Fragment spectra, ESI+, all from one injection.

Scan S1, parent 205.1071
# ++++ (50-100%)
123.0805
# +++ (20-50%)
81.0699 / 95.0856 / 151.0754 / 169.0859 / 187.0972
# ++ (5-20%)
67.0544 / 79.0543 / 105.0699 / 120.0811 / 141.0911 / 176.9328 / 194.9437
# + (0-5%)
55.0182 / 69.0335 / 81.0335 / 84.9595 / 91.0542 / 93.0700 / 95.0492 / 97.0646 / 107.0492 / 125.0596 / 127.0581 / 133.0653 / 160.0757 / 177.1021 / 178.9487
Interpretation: Level 3: related to the [M+H]+ ion of Hydroxysebacic acid, O=C(O)CCCCCCC(O)CC(=O)O, with -CH2 (-14.0157 Da). Likely C9H16O5, observed as [M+H]+. The scaffold is a hypothesis. Retention 2.1 min.
Peak formulas, by exact mass: m/z 187.0972 C9H15O4+ loss of H2O | m/z 169.0859 C9H13O3+ loss of 2 H2O | m/z 151.0754 C9H11O2+ loss of 3 H2O | m/z 141.0911 C8H13O2+ loss of CH2O2 + H2O | m/z 133.0653 C9H9O+ loss of H8O4 | m/z 123.0805 C8H11O+ loss of CH6O4 | m/z 105.0699 C8H9+ loss of CH8O5 | m/z 95.0856 C7H11+ loss of C2H6O5 | m/z 95.0492 C6H7O+ loss of C3H10O4 | m/z 93.0700 C7H9+ loss of C2H8O5 | m/z 91.0542 C7H7+ loss of C2H10O5 | m/z 81.0699 C6H9+ loss of C3H8O5 | m/z 81.0335 C5H5O+ loss of C4H12O4 | m/z 79.0543 C6H7+ loss of C3H10O5 | m/z 69.0335 C4H5O+ loss of C5H12O4 | m/z 67.0544 C5H7+ loss of C4H10O5 | m/z 55.0182 C3H3O+ loss of C6H14O4

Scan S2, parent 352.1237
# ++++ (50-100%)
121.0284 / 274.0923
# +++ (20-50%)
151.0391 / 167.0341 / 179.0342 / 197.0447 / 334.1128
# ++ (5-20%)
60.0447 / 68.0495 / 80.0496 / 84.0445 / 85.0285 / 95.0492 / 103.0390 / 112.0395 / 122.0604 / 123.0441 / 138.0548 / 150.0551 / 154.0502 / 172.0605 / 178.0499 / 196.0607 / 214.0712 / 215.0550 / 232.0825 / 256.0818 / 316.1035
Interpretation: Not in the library, but it fragments like Aceneuramic acid (CC(=O)NC(C(O)CC(=O)C(=O)O)C(O)C(O)C(O)CO) offset by +42.0106 = +C2H2O. Likely C13H21NO10, observed as [M+H]+. The link is tentative. Retention 2.1 min.
Peak formulas, by exact mass: m/z 334.1128 C13H20NO9+ loss of H2O | m/z 316.1035 C13H18NO8+ loss of 2 H2O | m/z 274.0923 C11H16NO7+ loss of C2H6O3 | m/z 256.0818 C11H14NO6+ loss of C2H8O4 | m/z 232.0825 C9H14NO6+ loss of C4H8O4 | m/z 215.0550 C9H11O6+ loss of C4H11NO4 | m/z 214.0712 C9H12NO5+ loss of C4H10O5 | m/z 179.0342 C9H7O4+ loss of C4H15NO6 | m/z 178.0499 C9H8NO3+ loss of C4H14O7 | m/z 172.0605 C7H10NO4+ loss of C6H12O6 | m/z 167.0341 C8H7O4+ loss of C5H15NO6 | m/z 154.0502 C7H8NO3+ loss of C6H14O7 | m/z 151.0391 C8H7O3+ | m/z 150.0551 C8H8NO2+ | m/z 138.0548 C7H8NO2+ | m/z 123.0441 C7H7O2+ | m/z 122.0604 C7H8NO+ | m/z 121.0284 C7H5O2+ | m/z 112.0395 C5H6NO2+ | m/z 103.0390 C4H7O3+ | m/z 95.0492 C6H7O+ | m/z 85.0285 C4H5O2+ | m/z 84.0445 C4H6NO+ | m/z 80.0496 C5H6N+ | m/z 68.0495 C4H6N+ | m/z 60.0447 C2H6NO+

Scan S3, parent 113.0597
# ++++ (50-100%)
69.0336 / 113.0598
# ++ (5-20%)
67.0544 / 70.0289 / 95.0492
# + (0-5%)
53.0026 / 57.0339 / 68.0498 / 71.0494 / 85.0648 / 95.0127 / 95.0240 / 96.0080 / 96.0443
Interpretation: The ion is C6H9O2+. (p = 1.00). Retention 2.1 min.
Peak formulas, by exact mass: m/z 113.0598 C6H9O2+ (precursor) | m/z 95.0492 C6H7O+ loss of H2O | m/z 71.0494 C4H7O+ loss of C2H2O | m/z 69.0336 C4H5O+ loss of C2H4O | m/z 67.0544 C5H7+ loss of CH2O2 | m/z 57.0339 C3H5O+ loss of C3H4O | m/z 53.0026 C3HO+ loss of C3H8O

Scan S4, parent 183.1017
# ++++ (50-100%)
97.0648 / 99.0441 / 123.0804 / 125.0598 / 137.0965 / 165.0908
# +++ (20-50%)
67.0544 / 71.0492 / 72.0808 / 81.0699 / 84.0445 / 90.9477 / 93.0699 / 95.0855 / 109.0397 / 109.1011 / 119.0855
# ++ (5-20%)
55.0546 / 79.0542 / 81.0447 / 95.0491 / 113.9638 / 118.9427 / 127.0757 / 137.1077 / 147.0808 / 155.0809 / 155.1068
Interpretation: The ion is best explained as C10H15O3+. Retention 2.1 min.
Peak formulas, by exact mass: m/z 165.0908 C10H13O2+ loss of H2O | m/z 155.1068 C9H15O2+ loss of CO | m/z 147.0808 C10H11O+ loss of 2 H2O | m/z 137.0965 C9H13O+ loss of CH2O2 | m/z 127.0757 C7H11O2+ loss of C3H4O | m/z 125.0598 C7H9O2+ loss of C3H6O | m/z 123.0804 C8H11O+ loss of C2H4O2 | m/z 119.0855 C9H11+ loss of CH2O2 + H2O | m/z 109.1011 C8H13+ loss of C2H2O3 | m/z 99.0441 C5H7O2+ loss of C5H8O | m/z 97.0648 C6H9O+ loss of C4H6O2 | m/z 95.0855 C7H11+ loss of C3H4O3 | m/z 95.0491 C6H7O+ loss of C4H8O2 | m/z 93.0699 C7H9+ loss of C3H6O3 | m/z 81.0699 C6H9+ loss of C4H6O3 | m/z 79.0542 C6H7+ loss of C4H8O3 | m/z 71.0492 C4H7O+ loss of C6H8O2 | m/z 67.0544 C5H7+ loss of C5H8O3 | m/z 55.0546 C4H7+ loss of C6H8O3

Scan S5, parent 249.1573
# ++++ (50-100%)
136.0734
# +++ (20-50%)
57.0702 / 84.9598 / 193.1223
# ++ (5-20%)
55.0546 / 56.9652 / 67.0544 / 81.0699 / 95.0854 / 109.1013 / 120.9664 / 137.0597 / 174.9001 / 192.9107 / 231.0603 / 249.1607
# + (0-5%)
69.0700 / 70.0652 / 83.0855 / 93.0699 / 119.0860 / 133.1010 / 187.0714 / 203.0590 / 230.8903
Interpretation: The ion is C12H22N2NaO2+. (p = 0.95). Retention 2.1 min.
Peak formulas, by exact mass: m/z 193.1223 C12H17O2+ loss of H5N2Na | m/z 137.0597 C8H9O2+ loss of C4H13N2Na | m/z 136.0734 C6H11NNaO+ loss of C6H11NO | m/z 109.1013 C8H13+ loss of C4H9N2NaO2 | m/z 95.0854 C7H11+ loss of C5H11N2NaO2 | m/z 81.0699 C6H9+ loss of C6H13N2NaO2 | m/z 67.0544 C5H7+ loss of C7H15N2NaO2 | m/z 57.0702 C4H9+ loss of C8H13N2NaO2 | m/z 55.0546 C4H7+ loss of C8H15N2NaO2

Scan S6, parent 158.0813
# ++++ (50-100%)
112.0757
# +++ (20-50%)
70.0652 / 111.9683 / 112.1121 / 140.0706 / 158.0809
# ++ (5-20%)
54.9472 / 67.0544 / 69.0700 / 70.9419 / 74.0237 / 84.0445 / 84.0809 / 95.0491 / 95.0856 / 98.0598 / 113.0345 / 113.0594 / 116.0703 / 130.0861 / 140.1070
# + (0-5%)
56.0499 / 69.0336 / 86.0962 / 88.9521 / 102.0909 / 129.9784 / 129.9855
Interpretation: The ion is C7H12NO3+. (p = 1.00). Retention 2.1 min.
Peak formulas, by exact mass: m/z 158.0809 C7H12NO3+ (precursor) | m/z 140.0706 C7H10NO2+ loss of H2O | m/z 130.0861 C6H12NO2+ loss of CO | m/z 116.0703 C5H10NO2+ loss of C2H2O | m/z 113.0594 C6H9O2+ loss of CH3NO | m/z 112.0757 C6H10NO+ loss of CH2O2 | m/z 98.0598 C5H8NO+ loss of C2H4O2 | m/z 95.0491 C6H7O+ loss of CH5NO2 | m/z 86.0962 C5H12N+ loss of C2O3 | m/z 84.0809 C5H10N+ loss of C2H2O3 | m/z 84.0445 C4H6NO+ loss of C3H6O2 | m/z 74.0237 C2H4NO2+ loss of C5H8O | m/z 70.0652 C4H8N+ loss of C3H4O3 | m/z 69.0700 C5H9+ loss of C2H3NO3 | m/z 69.0336 C4H5O+ loss of C3H7NO2 | m/z 67.0544 C5H7+ loss of C2H5NO3 | m/z 56.0499 C3H6N+ loss of C4H6O3

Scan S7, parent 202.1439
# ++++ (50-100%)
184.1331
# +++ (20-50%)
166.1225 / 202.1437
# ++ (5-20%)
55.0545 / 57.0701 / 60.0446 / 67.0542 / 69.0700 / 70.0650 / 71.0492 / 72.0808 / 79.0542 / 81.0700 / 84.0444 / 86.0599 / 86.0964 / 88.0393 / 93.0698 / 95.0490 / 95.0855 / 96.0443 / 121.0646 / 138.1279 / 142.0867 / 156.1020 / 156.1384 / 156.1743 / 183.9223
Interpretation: The ion is C10H20NO3+. (p = 0.99). Retention 2.2 min.
Peak formulas, by exact mass: m/z 202.1437 C10H20NO3+ (precursor) | m/z 184.1331 C10H18NO2+ loss of H2O | m/z 166.1225 C10H16NO+ loss of 2 H2O | m/z 156.1384 C9H18NO+ loss of CH2O2 | m/z 156.1020 C8H14NO2+ loss of C2H6O | m/z 142.0867 C7H12NO2+ loss of C3H8O | m/z 138.1279 C9H16N+ loss of CH2O2 + H2O | m/z 121.0646 C8H9O+ loss of C2H11NO2 | m/z 96.0443 C5H6NO+ loss of C5H14O2 | m/z 95.0855 C7H11+ loss of C3H9NO3 | m/z 95.0490 C6H7O+ loss of C4H13NO2 | m/z 93.0698 C7H9+ loss of C3H11NO3 | m/z 88.0393 C3H6NO2+ loss of C7H14O | m/z 86.0964 C5H12N+ loss of C5H8O3 | m/z 86.0599 C4H8NO+ loss of C6H12O2 | m/z 84.0444 C4H6NO+ loss of C6H14O2 | m/z 81.0700 C6H9+ loss of C4H11NO3 | m/z 79.0542 C6H7+ loss of C4H13NO3 | m/z 72.0808 C4H10N+ loss of C6H10O3 | m/z 71.0492 C4H7O+ loss of C6H13NO2 | m/z 70.0650 C4H8N+ loss of C6H12O3 | m/z 69.0700 C5H9+ loss of C5H11NO3 | m/z 67.0542 C5H7+ loss of C5H13NO3 | m/z 60.0446 C2H6NO+ loss of C8H14O2 | m/z 57.0701 C4H9+ loss of C6H11NO3 | m/z 55.0545 C4H7+ loss of C6H13NO3

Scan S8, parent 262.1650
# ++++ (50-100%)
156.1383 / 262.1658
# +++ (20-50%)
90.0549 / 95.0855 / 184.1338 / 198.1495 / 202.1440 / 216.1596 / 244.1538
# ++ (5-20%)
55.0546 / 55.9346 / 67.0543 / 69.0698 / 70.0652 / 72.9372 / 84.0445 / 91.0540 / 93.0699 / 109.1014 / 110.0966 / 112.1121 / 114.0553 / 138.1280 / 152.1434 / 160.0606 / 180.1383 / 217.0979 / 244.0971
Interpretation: Ion C12H24NO5+, likely [M+H]+ of C12H23NO5; structure open. Likely class: Carboxylic acids and derivatives. (p = 0.98). Retention 2.2 min.
Peak formulas, by exact mass: m/z 262.1658 C12H24NO5+ (precursor) | m/z 244.1538 C12H22NO4+ loss of H2O | m/z 216.1596 C11H22NO3+ loss of CH2O2 | m/z 202.1440 C10H20NO3+ loss of C2H4O2 | m/z 198.1495 C11H20NO2+ loss of CH2O2 + H2O | m/z 184.1338 C10H18NO2+ loss of C2H6O3 | m/z 180.1383 C11H18NO+ loss of CH6O4 | m/z 160.0606 C6H10NO4+ loss of C6H14O | m/z 156.1383 C9H18NO+ loss of C3H6O4 | m/z 152.1434 C10H18N+ loss of C2H6O5 | m/z 138.1280 C9H16N+ loss of C3H8O5 | m/z 114.0553 C5H8NO2+ loss of C7H16O3 | m/z 112.1121 C7H14N+ loss of C5H10O5 | m/z 110.0966 C7H12N+ loss of C5H12O5 | m/z 109.1014 C8H13+ loss of C4H11NO5 | m/z 95.0855 C7H11+ loss of C5H13NO5 | m/z 93.0699 C7H9+ loss of C5H15NO5 | m/z 91.0540 C7H7+ loss of C5H17NO5 | m/z 90.0549 C3H8NO2+ loss of C9H16O3 | m/z 84.0445 C4H6NO+ loss of C8H18O4 | m/z 70.0652 C4H8N+ loss of C8H16O5 | m/z 69.0698 C5H9+ loss of C7H15NO5 | m/z 67.0543 C5H7+ loss of C7H17NO5 | m/z 55.0546 C4H7+

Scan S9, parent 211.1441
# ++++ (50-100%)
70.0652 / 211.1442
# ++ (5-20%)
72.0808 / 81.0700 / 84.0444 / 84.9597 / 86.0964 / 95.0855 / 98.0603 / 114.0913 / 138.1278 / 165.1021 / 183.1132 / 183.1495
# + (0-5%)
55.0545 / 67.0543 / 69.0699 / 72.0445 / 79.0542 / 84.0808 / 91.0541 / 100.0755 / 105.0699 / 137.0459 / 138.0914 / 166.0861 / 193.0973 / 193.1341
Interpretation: The ion is C11H19N2O2+. Likely class: Carboxylic acids and derivatives. (p = 1.00). Retention 2.2 min.
Peak formulas, by exact mass: m/z 211.1442 C11H19N2O2+ (precursor) | m/z 193.1341 C11H17N2O+ loss of H2O | m/z 183.1495 C10H19N2O+ loss of CO | m/z 183.1132 C9H15N2O2+ loss of C2H4 | m/z 166.0861 C9H12NO2+ loss of C2H7N | m/z 165.1021 C9H13N2O+ loss of C2H6O | m/z 138.1278 C9H16N+ loss of C2H3NO2 | m/z 138.0914 C8H12NO+ loss of C3H7NO | m/z 114.0913 C6H12NO+ loss of C5H7NO | m/z 105.0699 C8H9+ loss of C3H10N2O2 | m/z 100.0755 C5H10NO+ loss of C6H9NO | m/z 98.0603 C5H8NO+ loss of C6H11NO | m/z 95.0855 C7H11+ loss of C4H8N2O2 | m/z 91.0541 C7H7+ loss of C4H12N2O2 | m/z 86.0964 C5H12N+ loss of C6H7NO2 | m/z 84.0808 C5H10N+ loss of C6H9NO2 | m/z 84.0444 C4H6NO+ loss of C7H13NO | m/z 81.0700 C6H9+ loss of C5H10N2O2 | m/z 79.0542 C6H7+ loss of C5H12N2O2 | m/z 72.0808 C4H10N+ loss of C7H9NO2 | m/z 72.0445 C3H6NO+ loss of C8H13NO | m/z 70.0652 C4H8N+ loss of C7H11NO2 | m/z 69.0699 C5H9+ loss of C6H10N2O2 | m/z 67.0543 C5H7+ loss of C6H12N2O2 | m/z 55.0545 C4H7+ loss of C7H12N2O2

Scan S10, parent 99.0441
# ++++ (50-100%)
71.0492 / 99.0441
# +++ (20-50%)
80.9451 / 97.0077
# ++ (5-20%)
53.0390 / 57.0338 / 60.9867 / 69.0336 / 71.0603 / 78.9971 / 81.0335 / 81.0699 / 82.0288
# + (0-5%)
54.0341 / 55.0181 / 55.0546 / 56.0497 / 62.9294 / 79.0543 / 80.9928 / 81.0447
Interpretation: The ion is C5H7O2+. (p = 0.98). Retention 2.2 min.
Peak formulas, by exact mass: m/z 99.0441 C5H7O2+ (precursor) | m/z 81.0335 C5H5O+ loss of H2O | m/z 71.0492 C4H7O+ loss of CO | m/z 69.0336 C4H5O+ loss of CH2O | m/z 57.0338 C3H5O+ loss of C2H2O | m/z 55.0546 C4H7+ loss of CO2 | m/z 55.0181 C3H3O+ loss of C2H4O | m/z 53.0390 C4H5+ loss of CH2O2

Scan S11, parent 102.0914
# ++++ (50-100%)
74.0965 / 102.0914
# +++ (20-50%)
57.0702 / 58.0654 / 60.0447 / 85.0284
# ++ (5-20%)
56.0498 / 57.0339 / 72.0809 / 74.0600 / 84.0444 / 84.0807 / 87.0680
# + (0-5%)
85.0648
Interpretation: The ion is C5H12NO+. (p = 1.00). Retention 2.2 min.
Peak formulas, by exact mass: m/z 102.0914 C5H12NO+ (precursor) | m/z 84.0807 C5H10N+ loss of H2O | m/z 74.0965 C4H12N+ loss of CO | m/z 74.0600 C3H8NO+ loss of C2H4 | m/z 72.0809 C4H10N+ loss of CH2O | m/z 60.0447 C2H6NO+ loss of C3H6 | m/z 58.0654 C3H8N+ loss of C2H4O | m/z 57.0702 C4H9+ loss of CH3NO | m/z 57.0339 C3H5O+ loss of C2H7N | m/z 56.0498 C3H6N+ loss of C2H6O

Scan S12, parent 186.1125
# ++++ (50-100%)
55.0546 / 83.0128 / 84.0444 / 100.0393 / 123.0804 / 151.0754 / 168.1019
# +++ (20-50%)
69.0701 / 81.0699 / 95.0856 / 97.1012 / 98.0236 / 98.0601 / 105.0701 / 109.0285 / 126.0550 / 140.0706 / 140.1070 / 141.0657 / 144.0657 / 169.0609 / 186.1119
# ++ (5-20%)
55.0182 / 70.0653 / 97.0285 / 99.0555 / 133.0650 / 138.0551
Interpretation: The ion is C9H16NO3+. (p = 0.99). Retention 2.2 min.
Peak formulas, by exact mass: m/z 186.1119 C9H16NO3+ (precursor) | m/z 168.1019 C9H14NO2+ loss of H2O | m/z 151.0754 C9H11O2+ loss of H2O + NH3 | m/z 144.0657 C6H10NO3+ loss of C3H6 | m/z 140.1070 C8H14NO+ loss of CH2O2 | m/z 140.0706 C7H10NO2+ loss of C2H6O | m/z 138.0551 C7H8NO2+ loss of C2H8O | m/z 133.0650 C9H9O+ loss of 2 H2O + NH3 | m/z 126.0550 C6H8NO2+ loss of C3H8O | m/z 123.0804 C8H11O+ loss of CH5NO2 | m/z 109.0285 C6H5O2+ loss of C3H11NO | m/z 105.0701 C8H9+ loss of CH7NO3 | m/z 100.0393 C4H6NO2+ loss of C5H10O | m/z 98.0601 C5H8NO+ loss of C4H8O2 | m/z 98.0236 C4H4NO2+ loss of C5H12O | m/z 97.1012 C7H13+ loss of C2H3NO3 | m/z 97.0285 C5H5O2+ loss of C4H11NO | m/z 95.0856 C7H11+ loss of C2H5NO3 | m/z 84.0444 C4H6NO+ loss of C5H10O2 | m/z 83.0128 C4H3O2+ loss of C5H13NO | m/z 81.0699 C6H9+ loss of C3H7NO3 | m/z 70.0653 C4H8N+ loss of C5H8O3 | m/z 69.0701 C5H9+ loss of C4H7NO3 | m/z 55.0546 C4H7+ loss of C5H9NO3 | m/z 55.0182 C3H3O+ loss of C6H13NO2

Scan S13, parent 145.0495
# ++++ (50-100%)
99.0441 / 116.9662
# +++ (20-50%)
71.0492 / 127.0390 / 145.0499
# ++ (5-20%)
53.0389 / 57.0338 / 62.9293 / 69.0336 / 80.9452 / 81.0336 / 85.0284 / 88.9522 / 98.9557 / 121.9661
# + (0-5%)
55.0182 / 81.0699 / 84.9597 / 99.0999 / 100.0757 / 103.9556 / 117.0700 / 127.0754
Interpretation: The ion is C6H9O4+. (p = 1.00). Retention 2.3 min.
Peak formulas, by exact mass: m/z 145.0499 C6H9O4+ (precursor) | m/z 127.0390 C6H7O3+ loss of H2O | m/z 99.0441 C5H7O2+ loss of CH2O2 | m/z 85.0284 C4H5O2+ loss of C2H4O2 | m/z 81.0336 C5H5O+ loss of CH2O2 + H2O | m/z 71.0492 C4H7O+ loss of C2H2O3 | m/z 69.0336 C4H5O+ loss of C2H4O3 | m/z 57.0338 C3H5O+ loss of C3H4O3 | m/z 53.0389 C4H5+ loss of C2H4O4

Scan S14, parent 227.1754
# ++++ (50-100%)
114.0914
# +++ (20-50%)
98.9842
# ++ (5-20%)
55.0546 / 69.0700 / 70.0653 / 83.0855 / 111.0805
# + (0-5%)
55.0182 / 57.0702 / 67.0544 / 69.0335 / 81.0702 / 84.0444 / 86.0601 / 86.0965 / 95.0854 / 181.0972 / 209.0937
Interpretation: The ion is C12H23N2O2+. (p = 0.99). Retention 2.3 min.
Peak formulas, by exact mass: m/z 114.0914 C6H12NO+ loss of C6H11NO | m/z 111.0805 C7H11O+ loss of C5H12N2O | m/z 86.0601 C4H8NO+ loss of C8H15NO | m/z 83.0855 C6H11+ loss of C6H12N2O2 | m/z 70.0653 C4H8N+ loss of C8H15NO2 | m/z 69.0700 C5H9+ loss of C7H14N2O2 | m/z 55.0546 C4H7+ loss of C8H16N2O2

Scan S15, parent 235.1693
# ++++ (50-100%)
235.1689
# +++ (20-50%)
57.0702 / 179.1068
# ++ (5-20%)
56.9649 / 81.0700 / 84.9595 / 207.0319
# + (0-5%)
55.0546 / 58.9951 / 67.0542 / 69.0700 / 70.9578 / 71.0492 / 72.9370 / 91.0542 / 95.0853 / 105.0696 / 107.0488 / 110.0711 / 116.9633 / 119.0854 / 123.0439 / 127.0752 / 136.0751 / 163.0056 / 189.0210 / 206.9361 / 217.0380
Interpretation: The ion is C15H23O2+. (p = 1.00). Retention 2.3 min.
Peak formulas, by exact mass: m/z 235.1689 C15H23O2+ (precursor) | m/z 179.1068 C11H15O2+ loss of C4H8 | m/z 127.0752 C7H11O2+ loss of C8H12 | m/z 123.0439 C7H7O2+ loss of C8H16 | m/z 119.0854 C9H11+ loss of C6H12O2 | m/z 107.0488 C7H7O+ loss of C8H16O | m/z 105.0696 C8H9+ loss of C7H14O2 | m/z 95.0853 C7H11+ loss of C8H12O2 | m/z 91.0542 C7H7+ loss of C8H16O2 | m/z 81.0700 C6H9+ loss of C9H14O2 | m/z 71.0492 C4H7O+ loss of C11H16O | m/z 69.0700 C5H9+ loss of C10H14O2 | m/z 67.0542 C5H7+ loss of C10H16O2 | m/z 57.0702 C4H9+ loss of C11H14O2 | m/z 55.0546 C4H7+ loss of C11H16O2

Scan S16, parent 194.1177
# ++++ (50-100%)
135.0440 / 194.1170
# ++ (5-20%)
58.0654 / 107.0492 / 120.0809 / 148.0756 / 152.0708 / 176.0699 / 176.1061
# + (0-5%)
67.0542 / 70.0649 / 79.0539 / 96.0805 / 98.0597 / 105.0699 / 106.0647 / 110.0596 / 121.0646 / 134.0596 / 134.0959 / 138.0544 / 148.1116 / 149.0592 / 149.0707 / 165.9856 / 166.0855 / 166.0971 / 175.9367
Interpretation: The ion is C11H16NO2+. (p = 1.00). Retention 2.3 min.
Peak formulas, by exact mass: m/z 194.1170 C11H16NO2+ (precursor) | m/z 176.1061 C11H14NO+ loss of H2O | m/z 166.0855 C9H12NO2+ loss of C2H4 | m/z 152.0708 C8H10NO2+ loss of C3H6 | m/z 149.0592 C9H9O2+ loss of C2H7N | m/z 148.1116 C10H14N+ loss of CH2O2 | m/z 148.0756 C9H10NO+ loss of C2H6O | m/z 138.0544 C7H8NO2+ loss of C4H8 | m/z 135.0440 C8H7O2+ loss of C3H9N | m/z 134.0596 C8H8NO+ loss of C3H8O | m/z 121.0646 C8H9O+ loss of C3H7NO | m/z 120.0809 C8H10N+ loss of C3H6O2 | m/z 110.0596 C6H8NO+ loss of C5H8O | m/z 107.0492 C7H7O+ loss of C4H9NO | m/z 106.0647 C7H8N+ loss of C4H8O2 | m/z 98.0597 C5H8NO+ loss of C6H8O | m/z 70.0649 C4H8N+ loss of C7H8O2 | m/z 58.0654 C3H8N+ loss of C8H8O2

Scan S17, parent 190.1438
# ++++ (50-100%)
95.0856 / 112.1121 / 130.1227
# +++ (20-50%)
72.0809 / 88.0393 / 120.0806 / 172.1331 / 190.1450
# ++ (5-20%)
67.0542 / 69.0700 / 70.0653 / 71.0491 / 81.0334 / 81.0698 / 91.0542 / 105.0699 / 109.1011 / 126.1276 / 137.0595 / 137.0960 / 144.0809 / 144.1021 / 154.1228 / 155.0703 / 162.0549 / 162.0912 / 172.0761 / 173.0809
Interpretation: The ion is C9H20NO3+. Likely class: Carboxylic acids and derivatives. (p = 1.00). Retention 2.3 min.
Peak formulas, by exact mass: m/z 190.1450 C9H20NO3+ (precursor) | m/z 172.1331 C9H18NO2+ loss of H2O | m/z 154.1228 C9H16NO+ loss of 2 H2O | m/z 144.1021 C7H14NO2+ loss of C2H6O | m/z 137.0960 C9H13O+ loss of 2 H2O + NH3 | m/z 130.1227 C7H16NO+ loss of C2H4O2 | m/z 126.1276 C8H16N+ loss of CH2O2 + H2O | m/z 120.0806 C8H10N+ loss of CH10O3 | m/z 112.1121 C7H14N+ loss of C2H6O3 | m/z 109.1011 C8H13+ loss of CH7NO3 | m/z 105.0699 C8H9+ loss of CH11NO3 | m/z 95.0856 C7H11+ loss of C2H9NO3 | m/z 91.0542 C7H7+ loss of C2H13NO3 | m/z 88.0393 C3H6NO2+ loss of C6H14O | m/z 81.0698 C6H9+ loss of C3H11NO3 | m/z 81.0334 C5H5O+ loss of C4H15NO2 | m/z 72.0809 C4H10N+ loss of C5H10O3 | m/z 71.0491 C4H7O+ loss of C5H13NO2 | m/z 70.0653 C4H8N+ loss of C5H12O3 | m/z 69.0700 C5H9+ loss of C4H11NO3 | m/z 67.0542 C5H7+ loss of C4H13NO3

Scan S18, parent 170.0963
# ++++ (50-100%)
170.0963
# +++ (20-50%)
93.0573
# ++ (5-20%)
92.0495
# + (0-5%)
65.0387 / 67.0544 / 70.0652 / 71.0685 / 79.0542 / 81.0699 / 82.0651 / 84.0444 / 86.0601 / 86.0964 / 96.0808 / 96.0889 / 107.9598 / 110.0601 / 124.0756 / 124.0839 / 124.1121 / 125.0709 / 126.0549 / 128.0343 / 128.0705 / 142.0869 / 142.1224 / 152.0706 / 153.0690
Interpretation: The ion is C12H12N+. Likely class: Benzene and substituted derivatives. (p = 1.00). Retention 2.3 min.
Peak formulas, by exact mass: m/z 170.0963 C12H12N+ (precursor) | m/z 153.0690 C12H9+ loss of NH3 | m/z 93.0573 C6H7N+• | m/z 92.0495 C6H6N+ loss of C6H6 | m/z 82.0651 C5H8N+ loss of C7H4 | m/z 81.0699 C6H9+ loss of C6H3N | m/z 79.0542 C6H7+ loss of C6H5N | m/z 70.0652 C4H8N+ loss of C8H4 | m/z 65.0387 C5H5+ loss of C7H7N

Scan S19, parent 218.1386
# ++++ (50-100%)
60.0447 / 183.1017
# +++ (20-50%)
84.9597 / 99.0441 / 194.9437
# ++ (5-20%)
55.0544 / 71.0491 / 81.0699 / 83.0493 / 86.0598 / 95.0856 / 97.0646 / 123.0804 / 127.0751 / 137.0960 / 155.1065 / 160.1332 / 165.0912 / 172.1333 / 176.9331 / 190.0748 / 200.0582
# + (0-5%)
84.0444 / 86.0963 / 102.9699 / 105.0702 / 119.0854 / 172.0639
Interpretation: The ion is C10H20NO4+. (p = 0.99). Retention 2.3 min.
Peak formulas, by exact mass: m/z 183.1017 C10H15O3+ loss of H2O + NH3 | m/z 172.1333 C9H18NO2+ loss of CH2O2 | m/z 165.0912 C10H13O2+ loss of 2 H2O + NH3 | m/z 160.1332 C8H18NO2+ loss of C2H2O2 | m/z 155.1065 C9H15O2+ loss of CH5NO2 | m/z 137.0960 C9H13O+ loss of CH7NO3 | m/z 127.0751 C7H11O2+ loss of C3H9NO2 | m/z 123.0804 C8H11O+ loss of C2H9NO3 | m/z 99.0441 C5H7O2+ loss of C5H13NO2 | m/z 97.0646 C6H9O+ loss of C4H11NO3 | m/z 95.0856 C7H11+ loss of C3H9NO4 | m/z 83.0493 C5H7O+ loss of C5H13NO3 | m/z 81.0699 C6H9+ loss of C4H11NO4 | m/z 71.0491 C4H7O+ loss of C6H13NO3 | m/z 55.0544 C4H7+ loss of C6H13NO4

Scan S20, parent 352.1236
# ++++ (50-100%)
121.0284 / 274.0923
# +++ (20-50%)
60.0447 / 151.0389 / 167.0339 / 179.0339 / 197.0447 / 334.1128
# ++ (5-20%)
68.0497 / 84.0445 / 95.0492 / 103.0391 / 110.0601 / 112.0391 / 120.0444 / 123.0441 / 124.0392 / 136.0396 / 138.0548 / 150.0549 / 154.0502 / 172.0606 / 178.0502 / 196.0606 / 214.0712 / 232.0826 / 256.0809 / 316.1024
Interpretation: Level 3: related to the [M+H]+ ion of Aceneuramic acid, CC(=O)NC(C(O)CC(=O)C(=O)O)C(O)C(O)C(O)CO, with +C2H2O (+42.0106 Da). Ion C13H22NO10+, neutral C13H21NO10. Reads as an acetyl group added. Retention 2.3 min.
Peak formulas, by exact mass: m/z 334.1128 C13H20NO9+ loss of H2O | m/z 316.1024 C13H18NO8+ loss of 2 H2O | m/z 274.0923 C11H16NO7+ loss of C2H6O3 | m/z 256.0809 C11H14NO6+ loss of C2H8O4 | m/z 232.0826 C9H14NO6+ loss of C4H8O4 | m/z 214.0712 C9H12NO5+ loss of C4H10O5 | m/z 179.0339 C9H7O4+ loss of C4H15NO6 | m/z 178.0502 C9H8NO3+ loss of C4H14O7 | m/z 172.0606 C7H10NO4+ loss of C6H12O6 | m/z 167.0339 C8H7O4+ loss of C5H15NO6 | m/z 154.0502 C7H8NO3+ loss of C6H14O7 | m/z 151.0389 C8H7O3+ | m/z 150.0549 C8H8NO2+ | m/z 138.0548 C7H8NO2+ | m/z 136.0396 C7H6NO2+ | m/z 123.0441 C7H7O2+ | m/z 121.0284 C7H5O2+ | m/z 120.0444 C7H6NO+ | m/z 112.0391 C5H6NO2+ | m/z 110.0601 C6H8NO+ | m/z 103.0391 C4H7O3+ | m/z 95.0492 C6H7O+ | m/z 84.0445 C4H6NO+ | m/z 68.0497 C4H6N+ | m/z 60.0447 C2H6NO+

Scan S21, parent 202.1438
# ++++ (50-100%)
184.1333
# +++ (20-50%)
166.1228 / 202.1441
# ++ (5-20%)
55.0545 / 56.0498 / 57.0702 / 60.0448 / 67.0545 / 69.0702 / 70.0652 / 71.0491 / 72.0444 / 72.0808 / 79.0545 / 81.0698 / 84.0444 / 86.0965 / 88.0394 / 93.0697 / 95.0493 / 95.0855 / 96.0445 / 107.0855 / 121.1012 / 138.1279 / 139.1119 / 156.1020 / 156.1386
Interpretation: The ion is C10H20NO3+. (p = 1.00). Retention 2.3 min.
Peak formulas, by exact mass: m/z 202.1441 C10H20NO3+ (precursor) | m/z 184.1333 C10H18NO2+ loss of H2O | m/z 166.1228 C10H16NO+ loss of 2 H2O | m/z 156.1386 C9H18NO+ loss of CH2O2 | m/z 156.1020 C8H14NO2+ loss of C2H6O | m/z 139.1119 C9H15O+ loss of CH5NO2 | m/z 138.1279 C9H16N+ loss of CH2O2 + H2O | m/z 121.1012 C9H13+ loss of CH7NO3 | m/z 107.0855 C8H11+ loss of C2H9NO3 | m/z 96.0445 C5H6NO+ loss of C5H14O2 | m/z 95.0855 C7H11+ loss of C3H9NO3 | m/z 95.0493 C6H7O+ loss of C4H13NO2 | m/z 93.0697 C7H9+ loss of C3H11NO3 | m/z 88.0394 C3H6NO2+ loss of C7H14O | m/z 86.0965 C5H12N+ loss of C5H8O3 | m/z 84.0444 C4H6NO+ loss of C6H14O2 | m/z 81.0698 C6H9+ loss of C4H11NO3 | m/z 79.0545 C6H7+ loss of C4H13NO3 | m/z 72.0808 C4H10N+ loss of C6H10O3 | m/z 72.0444 C3H6NO+ loss of C7H14O2 | m/z 71.0491 C4H7O+ loss of C6H13NO2 | m/z 70.0652 C4H8N+ loss of C6H12O3 | m/z 69.0702 C5H9+ loss of C5H11NO3 | m/z 67.0545 C5H7+ loss of C5H13NO3 | m/z 60.0448 C2H6NO+ loss of C8H14O2 | m/z 57.0702 C4H9+ loss of C6H11NO3 | m/z 56.0498 C3H6N+ loss of C7H14O3 | m/z 55.0545 C4H7+ loss of C6H13NO3

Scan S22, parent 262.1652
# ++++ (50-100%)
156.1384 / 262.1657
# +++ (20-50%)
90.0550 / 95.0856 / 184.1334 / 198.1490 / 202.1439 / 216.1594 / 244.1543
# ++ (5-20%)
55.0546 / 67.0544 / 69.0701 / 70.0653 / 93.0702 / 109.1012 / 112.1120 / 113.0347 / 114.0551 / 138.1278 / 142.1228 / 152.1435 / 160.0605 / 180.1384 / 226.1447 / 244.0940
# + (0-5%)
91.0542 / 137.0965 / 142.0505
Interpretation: Ion C12H24NO5+, likely [M+H]+ of C12H23NO5; structure open. Likely class: Carboxylic acids and derivatives. (p = 0.99). Retention 2.4 min.
Peak formulas, by exact mass: m/z 262.1657 C12H24NO5+ (precursor) | m/z 244.1543 C12H22NO4+ loss of H2O | m/z 226.1447 C12H20NO3+ loss of 2 H2O | m/z 216.1594 C11H22NO3+ loss of CH2O2 | m/z 202.1439 C10H20NO3+ loss of C2H4O2 | m/z 198.1490 C11H20NO2+ loss of CH2O2 + H2O | m/z 184.1334 C10H18NO2+ loss of C2H6O3 | m/z 180.1384 C11H18NO+ loss of CH6O4 | m/z 160.0605 C6H10NO4+ loss of C6H14O | m/z 156.1384 C9H18NO+ loss of C3H6O4 | m/z 152.1435 C10H18N+ loss of C2H6O5 | m/z 142.1228 C8H16NO+ loss of C4H8O4 | m/z 142.0505 C6H8NO3+ loss of C6H16O2 | m/z 138.1278 C9H16N+ loss of C3H8O5 | m/z 137.0965 C9H13O+ loss of C3H11NO4 | m/z 114.0551 C5H8NO2+ loss of C7H16O3 | m/z 112.1120 C7H14N+ loss of C5H10O5 | m/z 109.1012 C8H13+ loss of C4H11NO5 | m/z 95.0856 C7H11+ loss of C5H13NO5 | m/z 93.0702 C7H9+ loss of C5H15NO5 | m/z 91.0542 C7H7+ loss of C5H17NO5 | m/z 90.0550 C3H8NO2+ loss of C9H16O3 | m/z 70.0653 C4H8N+ loss of C8H16O5 | m/z 69.0701 C5H9+ loss of C7H15NO5 | m/z 67.0544 C5H7+ loss of C7H17NO5 | m/z 55.0546 C4H7+

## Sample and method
Mass spectrometer: Q Exactive
Run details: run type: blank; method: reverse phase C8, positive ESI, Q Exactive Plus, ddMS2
Dataset: Mice GIMap Large-Intestine Positive
